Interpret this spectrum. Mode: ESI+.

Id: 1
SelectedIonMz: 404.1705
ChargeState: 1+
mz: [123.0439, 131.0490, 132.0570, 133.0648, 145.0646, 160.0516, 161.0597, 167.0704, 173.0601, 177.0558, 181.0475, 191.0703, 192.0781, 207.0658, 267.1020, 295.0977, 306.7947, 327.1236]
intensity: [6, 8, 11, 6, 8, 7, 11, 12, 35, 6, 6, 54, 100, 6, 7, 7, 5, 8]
label: ["C7H7O2+", "C9H7O+", "C9H8O+•", "C9H9O+", "C10H9O+", null, "C10H9O2+", "C9H11O3+", "C11H9O2+", null, null, "C11H11O3+", "C11H12O3+•", "C11H11O4+", "C17H15O3+", null, null, null]
Annotation: Likely formula C21H22O7 ([M+NH4]+, ion C21H26NO7+). Confidence 0.92. It comes off at 5.2 min.

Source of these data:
Sample origin: Piper
MS platform: Orbitrap ID-X
Preparation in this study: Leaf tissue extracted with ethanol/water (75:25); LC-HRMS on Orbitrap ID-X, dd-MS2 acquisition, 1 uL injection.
Material: leaf
Extract: ethanol/water 75:25
Method: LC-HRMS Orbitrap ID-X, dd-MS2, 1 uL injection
Dataset: Piper Plants LC-HRMS Screening
